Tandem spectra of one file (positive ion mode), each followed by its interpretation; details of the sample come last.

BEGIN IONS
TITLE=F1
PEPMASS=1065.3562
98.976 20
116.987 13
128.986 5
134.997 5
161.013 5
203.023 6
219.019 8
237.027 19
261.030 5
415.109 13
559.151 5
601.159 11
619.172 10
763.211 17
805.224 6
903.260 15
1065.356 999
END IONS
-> Unknown. Energy setting: 27.5.

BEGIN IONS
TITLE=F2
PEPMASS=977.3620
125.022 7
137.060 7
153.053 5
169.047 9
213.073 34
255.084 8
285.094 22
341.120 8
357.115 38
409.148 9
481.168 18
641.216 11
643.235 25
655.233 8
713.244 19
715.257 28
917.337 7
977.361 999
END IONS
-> No annotation. Energy setting: 27.5.

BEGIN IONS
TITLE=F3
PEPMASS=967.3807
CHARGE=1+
166.086 132 C9H12NO2+
172.039 210 C10H6NO2+
190.050 169 C10H8NO3+
204.065 360 C11H10NO3+
227.117 132 C14H15N2O+
269.128 165 C16H17N2O2+
287.139 140 C16H19N2O3+
325.118 175 C18H17N2O4+
357.144 204 C19H21N2O5+
398.150 189 C24H20N3O3+
399.157 305 C21H23N2O6+
416.160 171 C24H22N3O4+
458.171 291 C26H24N3O5+
490.196 104
611.249 999
643.275 388
773.301 540
805.327 134
END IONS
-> Likely formula C47H58N4O18 ([M+H]+, ion C47H59N4O18+). Class: Tetrapyrroles and derivatives. Energy setting: 27.5.

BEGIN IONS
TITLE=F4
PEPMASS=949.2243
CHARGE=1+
81.034 23
85.029 36
89.039 51 C7H5+
107.049 20
117.034 58 C8H5O+
135.044 129 C8H7O2+
137.023 39
145.028 99 C9H5O2+
153.018 32
163.039 817 C9H7O3+
181.049 28
229.049 38
257.044 27
303.049 999 C15H11O7+
304.053 22
307.081 35
325.092 30
479.082 26
END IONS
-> Ion formula C42H45O25+; adduct and structure open. Class: Flavonoids. Energy setting: 27.5.

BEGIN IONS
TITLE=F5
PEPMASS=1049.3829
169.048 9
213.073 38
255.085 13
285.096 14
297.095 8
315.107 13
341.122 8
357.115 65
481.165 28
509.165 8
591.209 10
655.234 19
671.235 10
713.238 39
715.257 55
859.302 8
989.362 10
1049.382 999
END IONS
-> No confident match or formula. Energy setting: 27.5.

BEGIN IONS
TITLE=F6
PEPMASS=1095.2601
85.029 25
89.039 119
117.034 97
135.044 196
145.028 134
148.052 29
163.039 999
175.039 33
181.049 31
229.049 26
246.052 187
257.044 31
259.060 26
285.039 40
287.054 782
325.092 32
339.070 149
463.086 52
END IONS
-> Not annotated. Energy setting: 27.5.

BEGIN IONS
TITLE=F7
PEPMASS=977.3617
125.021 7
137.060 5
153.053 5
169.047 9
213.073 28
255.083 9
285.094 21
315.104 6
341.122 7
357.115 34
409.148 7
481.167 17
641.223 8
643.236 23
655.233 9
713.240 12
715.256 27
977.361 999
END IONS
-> Not annotated. Energy setting: 27.5.

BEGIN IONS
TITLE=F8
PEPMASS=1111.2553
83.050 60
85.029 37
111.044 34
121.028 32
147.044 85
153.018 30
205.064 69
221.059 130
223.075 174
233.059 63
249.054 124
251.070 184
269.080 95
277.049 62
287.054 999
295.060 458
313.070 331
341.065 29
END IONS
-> Unassigned. Energy setting: 27.5.

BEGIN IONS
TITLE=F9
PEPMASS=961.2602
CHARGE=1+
69.034 165 C4H5O+
71.050 20
81.034 22
83.050 65 C5H7O+
85.029 32
89.039 54 C7H5+
107.049 15
111.044 53 C6H7O2+
117.034 53 C8H5O+
129.055 79 C6H9O3+
135.044 134 C8H7O2+
145.028 103 C9H5O2+
163.039 999 C9H7O3+
181.049 43 C9H9O4+
189.075 38
303.049 279 C15H11O7+
307.081 35
325.091 50 C15H17O8+
END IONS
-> Ion formula C44H49O24+; adduct and structure open. Class: Flavonoids. Energy setting: 27.5.

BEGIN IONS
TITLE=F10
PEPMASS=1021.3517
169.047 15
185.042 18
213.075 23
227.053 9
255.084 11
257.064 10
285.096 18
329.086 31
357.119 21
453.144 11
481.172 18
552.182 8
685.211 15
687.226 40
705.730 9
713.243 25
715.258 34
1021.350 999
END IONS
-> Not annotated. Energy setting: 27.5.

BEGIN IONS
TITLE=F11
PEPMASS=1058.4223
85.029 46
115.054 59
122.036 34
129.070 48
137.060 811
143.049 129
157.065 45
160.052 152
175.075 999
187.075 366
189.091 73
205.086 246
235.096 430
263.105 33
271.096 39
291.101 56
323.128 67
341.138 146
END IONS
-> No annotation. Energy setting: 27.5.

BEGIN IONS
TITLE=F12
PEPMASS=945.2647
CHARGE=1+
69.034 244 C4H5O+
71.050 26
83.050 76 C5H7O+
85.029 45 C4H5O2+
89.039 51 C7H5+
107.050 18
111.044 81 C6H7O2+
117.034 64 C8H5O+
121.028 20
129.055 125 C6H9O3+
135.044 141 C8H7O2+
145.028 109 C9H5O2+
163.039 999 C9H7O3+
181.049 14
189.076 62 C8H13O5+
287.055 598 C15H11O6+
325.092 18
433.112 23
END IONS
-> Ion formula C44H49O23+; adduct and structure open. Class: Flavonoids. Energy setting: 27.5.

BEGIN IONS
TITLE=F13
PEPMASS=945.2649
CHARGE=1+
69.034 166 C4H5O+
71.050 17
81.034 23
83.050 55 C5H7O+
85.029 27
89.039 39
107.049 14
111.044 56 C6H7O2+
117.034 51 C8H5O+
129.055 81 C6H9O3+
135.044 117 C8H7O2+
145.028 101 C9H5O2+
163.039 999 C9H7O3+
181.049 41 C9H9O4+
189.075 41 C8H13O5+
287.055 308 C15H11O6+
307.081 39
325.092 47 C15H17O8+
END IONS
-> Ion formula C44H49O23+; adduct and structure open. Class: Flavonoids. Energy setting: 27.5.

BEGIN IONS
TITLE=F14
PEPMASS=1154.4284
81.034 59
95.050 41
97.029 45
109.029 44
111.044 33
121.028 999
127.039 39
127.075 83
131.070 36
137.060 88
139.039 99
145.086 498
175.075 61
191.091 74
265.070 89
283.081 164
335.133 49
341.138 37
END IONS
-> Unassigned. Energy setting: 27.5.

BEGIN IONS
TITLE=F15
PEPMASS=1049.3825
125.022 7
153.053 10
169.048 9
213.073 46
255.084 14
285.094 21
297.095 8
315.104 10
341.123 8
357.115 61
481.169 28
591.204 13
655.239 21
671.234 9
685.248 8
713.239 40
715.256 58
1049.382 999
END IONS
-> Unassigned. Energy setting: 27.5.

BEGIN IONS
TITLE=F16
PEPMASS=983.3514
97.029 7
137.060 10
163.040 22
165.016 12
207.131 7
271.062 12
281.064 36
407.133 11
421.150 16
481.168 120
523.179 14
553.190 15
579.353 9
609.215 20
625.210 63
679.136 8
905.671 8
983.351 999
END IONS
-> Not annotated. Energy setting: 27.5.

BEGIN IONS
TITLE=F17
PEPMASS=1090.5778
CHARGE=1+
83.050 162 C5H7O+
85.029 999 C4H5O2+
97.029 275 C5H5O2+
111.044 151 C6H7O2+
115.039 109 C5H7O3+
127.039 141 C6H7O3+
129.055 361 C6H9O3+
133.049 74 C5H9O4+
145.049 206 C6H9O4+
147.065 183 C6H11O4+
163.060 82 C6H11O5+
225.075 88 C11H13O5+
243.086 87 C11H15O6+
255.086 60 C12H15O6+
273.096 108 C12H17O7+
279.107 239 C11H19O8+
309.117 147 C12H21O9+
453.335 78
END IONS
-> Likely formula C53H84O22 ([M+NH4]+, ion C53H88NO22+). Class: Prenol lipids. Energy setting: 27.5.

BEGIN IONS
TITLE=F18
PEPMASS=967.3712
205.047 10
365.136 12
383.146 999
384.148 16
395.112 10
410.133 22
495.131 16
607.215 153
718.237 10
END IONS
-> No confident match or formula. Energy setting: 27.5.

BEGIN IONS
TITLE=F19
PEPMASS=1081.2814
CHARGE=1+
81.034 10
89.039 78 C7H5+
107.049 19
117.034 68 C8H5O+
127.039 25
135.044 157 C8H7O2+
145.028 116 C9H5O2+
163.039 999 C9H7O3+
181.049 19
287.054 120 C15H11O6+
307.081 64 C15H15O7+
325.091 98 C15H17O8+
END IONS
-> Ion formula C51H53O26+; adduct and structure open. Energy setting: 27.5.

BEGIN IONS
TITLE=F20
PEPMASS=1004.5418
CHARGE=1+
81.070 144 C6H9+
85.029 798 C4H5O2+
95.086 162 C7H11+
97.029 279 C5H5O2+
105.070 115 C8H9+
107.086 181 C8H11+
109.101 166 C8H13+
121.101 104 C9H13+
127.039 233 C6H7O3+
145.049 280 C6H9O4+
173.096 137 C12H13O+
299.200 136 C20H27O2+
301.216 106 C20H29O2+
423.325 345 C29H43O2+
483.346 999 C31H47O4+
645.399 314 C37H57O9+
747.428 250
807.450 214 C43H67O14+ (loss of C6H15NO6)
END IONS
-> Ion formula C49H82NO20+; adduct and structure open. Energy setting: 27.5.

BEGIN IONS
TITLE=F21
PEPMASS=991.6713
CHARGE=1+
71.074 60
71.086 14
86.097 522 C5H12N+
98.985 33
104.107 968 C5H14NO+
125.000 290 C2H6O4P+
184.073 999 C5H15NO4P+
313.274 22
478.329 85 C24H49NO6P+
496.339 781 C24H51NO7P+
497.341 11
510.354 12
991.677 39 C48H101N2O14P2+ (precursor)
END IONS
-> Ion formula C48H101N2O14P2+; adduct and structure open. Class: Glycerophospholipids. Energy setting: 27.5.

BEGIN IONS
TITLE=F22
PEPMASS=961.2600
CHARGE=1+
69.034 174 C4H5O+
71.050 14
81.034 24
83.050 63 C5H7O+
85.029 33
89.039 51 C7H5+
109.029 14
111.044 57 C6H7O2+
117.034 58 C8H5O+
129.055 79 C6H9O3+
135.044 134 C8H7O2+
145.028 104 C9H5O2+
163.039 999 C9H7O3+
181.049 45 C9H9O4+
189.076 41 C8H13O5+
303.049 273 C15H11O7+
307.081 36
325.091 54 C15H17O8+
END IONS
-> Ion formula C44H49O24+; adduct and structure open. Class: Flavonoids. Energy setting: 27.5.

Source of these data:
Study organism: Clematis chinensis
MS platform: Q Exactive
Title: Reference metabolome of Clematis chinensis, several tissues, redundant spectra removed
